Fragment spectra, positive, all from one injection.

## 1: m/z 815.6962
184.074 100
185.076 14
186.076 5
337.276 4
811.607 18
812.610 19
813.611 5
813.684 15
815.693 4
Fragments are those of a sphingomyelin. Mass fits SM 42:1;O2, C47H95N2O6P, as [M+H]+. Elutes at 708 s.

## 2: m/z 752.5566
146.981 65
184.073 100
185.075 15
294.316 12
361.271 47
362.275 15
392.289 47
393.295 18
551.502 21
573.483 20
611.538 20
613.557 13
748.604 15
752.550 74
The ion is C43H79NO7P+. Elutes at 692 s.

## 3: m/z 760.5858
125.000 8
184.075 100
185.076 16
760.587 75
Fragments are those of a phosphatidylcholine. Mass fits PC 34:1, C42H82NO8P, as [M+H]+. Elutes at 716 s.

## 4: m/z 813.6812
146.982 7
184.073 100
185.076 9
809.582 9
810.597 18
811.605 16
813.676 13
Ion C47H94N2O6P+, likely [M+H]+ of C47H93N2O6P; structure open. Likely class: Sphingolipids. Elutes at 755 s.

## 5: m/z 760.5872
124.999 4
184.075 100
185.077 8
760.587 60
Ion C42H83NO8P+, likely [M+H]+ of C42H82NO8P; structure open. Elutes at 749 s.

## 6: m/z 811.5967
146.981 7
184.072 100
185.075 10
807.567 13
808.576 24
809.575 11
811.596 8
Unknown. Elutes at 758 s.

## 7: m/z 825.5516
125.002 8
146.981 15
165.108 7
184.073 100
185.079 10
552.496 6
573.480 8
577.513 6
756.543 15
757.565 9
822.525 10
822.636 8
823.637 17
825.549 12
No annotation. Elutes at 742 s.

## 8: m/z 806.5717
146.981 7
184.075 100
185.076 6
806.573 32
Ion C46H81NO8P+, likely [M+H]+ of C46H80NO8P; structure open. Likely class: Glycerophospholipids. Elutes at 753 s.

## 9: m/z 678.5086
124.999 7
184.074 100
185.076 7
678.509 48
phosphatidylcholine; PC 28:0; C36H72NO8P; [M+H]+. Sum composition; the individual chains are not resolved. Elutes at 722 s.

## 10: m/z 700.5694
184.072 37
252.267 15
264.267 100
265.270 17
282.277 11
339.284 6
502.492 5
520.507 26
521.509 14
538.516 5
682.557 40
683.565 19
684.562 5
hexosylceramide; HexCer 18:1;O2/16:0; C40H77NO8; [M+H]+. Double-bond positions are not determined. Elutes at 748 s.

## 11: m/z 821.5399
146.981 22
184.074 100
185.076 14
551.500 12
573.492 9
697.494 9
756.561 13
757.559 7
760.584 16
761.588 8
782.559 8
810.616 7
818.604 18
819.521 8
Unknown. Elutes at 708 s.

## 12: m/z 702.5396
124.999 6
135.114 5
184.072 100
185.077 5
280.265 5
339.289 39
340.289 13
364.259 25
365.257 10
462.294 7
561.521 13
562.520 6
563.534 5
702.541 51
The ion is C39H77NO7P+. Likely class: Glycerophospholipids. Elutes at 705 s.

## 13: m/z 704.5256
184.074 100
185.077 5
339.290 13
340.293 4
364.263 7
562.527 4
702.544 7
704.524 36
Ion C38H75NO8P+, likely [M+H]+ of C38H74NO8P; structure open. Likely class: Glycerophospholipids. Elutes at 731 s.

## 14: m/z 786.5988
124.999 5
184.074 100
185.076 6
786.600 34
The ion is C44H85NO8P+. Elutes at 763 s.

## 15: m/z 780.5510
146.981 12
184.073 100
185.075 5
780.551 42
Ion C44H79NO8P+, likely [M+H]+ of C44H78NO8P; structure open. Elutes at 761 s.

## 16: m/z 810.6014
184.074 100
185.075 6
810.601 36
Ion C46H85NO8P+, likely [M+H]+ of C46H84NO8P; structure open. Elutes at 706 s.

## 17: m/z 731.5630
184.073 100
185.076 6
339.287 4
No annotation. Elutes at 741 s.

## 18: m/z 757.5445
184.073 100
Not annotated. Elutes at 759 s.

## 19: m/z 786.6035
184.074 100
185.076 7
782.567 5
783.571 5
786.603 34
The ion is C44H85NO8P+. Likely class: Glycerophospholipids. Elutes at 730 s.

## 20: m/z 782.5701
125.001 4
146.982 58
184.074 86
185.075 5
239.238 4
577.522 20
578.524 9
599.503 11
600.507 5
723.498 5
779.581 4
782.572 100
The ion is C42H82NNaO8P+. Elutes at 708 s.

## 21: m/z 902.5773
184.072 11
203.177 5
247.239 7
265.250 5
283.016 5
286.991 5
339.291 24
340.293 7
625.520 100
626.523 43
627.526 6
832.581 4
The ion is C47H85NO13P+. Likely class: Glycerophospholipids. Elutes at 709 s.

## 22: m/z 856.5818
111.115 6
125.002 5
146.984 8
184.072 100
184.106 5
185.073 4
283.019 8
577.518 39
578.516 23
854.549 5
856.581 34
Ion C50H83NO8P+, likely [M+H]+ of C50H82NO8P; structure open. Likely class: Glycerophospholipids. Elutes at 738 s.

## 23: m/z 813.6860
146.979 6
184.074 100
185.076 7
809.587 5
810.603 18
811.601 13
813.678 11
Ion C47H94N2O6P+, likely [M+H]+ of C47H93N2O6P; structure open. Elutes at 753 s.

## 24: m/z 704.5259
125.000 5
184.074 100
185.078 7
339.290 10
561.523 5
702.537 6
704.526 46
Ion C38H75NO8P+, likely [M+H]+ of C38H74NO8P; structure open. Elutes at 732 s.

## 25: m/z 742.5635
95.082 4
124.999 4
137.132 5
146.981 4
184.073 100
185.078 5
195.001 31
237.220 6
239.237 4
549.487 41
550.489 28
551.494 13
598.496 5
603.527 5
Not annotated. Elutes at 728 s.

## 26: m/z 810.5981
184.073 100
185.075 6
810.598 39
Ion C46H85NO8P+, likely [M+H]+ of C46H84NO8P; structure open. Likely class: Glycerophospholipids. Elutes at 704 s.

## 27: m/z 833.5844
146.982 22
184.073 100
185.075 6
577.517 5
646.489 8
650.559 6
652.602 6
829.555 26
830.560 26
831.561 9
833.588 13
No annotation. Elutes at 758 s.

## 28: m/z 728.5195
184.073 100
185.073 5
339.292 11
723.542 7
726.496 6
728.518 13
phosphatidylcholine; PC 32:3; C40H74NO8P; [M+H]+. Elutes at 695 s.

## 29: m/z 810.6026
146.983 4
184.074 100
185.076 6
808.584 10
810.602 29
Ion C46H85NO8P+, likely [M+H]+ of C46H84NO8P; structure open. Elutes at 731 s.

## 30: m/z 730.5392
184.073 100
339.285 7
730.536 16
PC 32:2, C40H76NO8P, [M+H]+; phosphatidylcholine by its class-specific fragments. Sum composition; the individual chains are not resolved. Elutes at 746 s.

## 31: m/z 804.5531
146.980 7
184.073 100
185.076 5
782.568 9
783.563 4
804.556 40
Ion C46H79NO8P+, likely [M+H]+ of C46H78NO8P; structure open. Elutes at 707 s.

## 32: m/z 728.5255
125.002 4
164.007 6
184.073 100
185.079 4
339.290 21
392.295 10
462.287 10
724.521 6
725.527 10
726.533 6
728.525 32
Level 3: PC 32:3 | C40H74NO8P | [M+H]+. Elutes at 709 s.

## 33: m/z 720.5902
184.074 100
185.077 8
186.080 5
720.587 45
Lipid: PC O-32:0 (C40H82NO7P, [M+H]+). Elutes at 708 s.

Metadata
Organism: Homo sapiens
Instrument: maXis
Study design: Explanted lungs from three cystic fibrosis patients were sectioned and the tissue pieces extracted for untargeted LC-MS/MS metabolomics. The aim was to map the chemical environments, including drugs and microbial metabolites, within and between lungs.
Material: lung tissue
Extract: ethyl acetate:methanol:water 2:2:1
Clinical group: cystic fibrosis
Data set: Cystic Fibrosis Human lung tissue
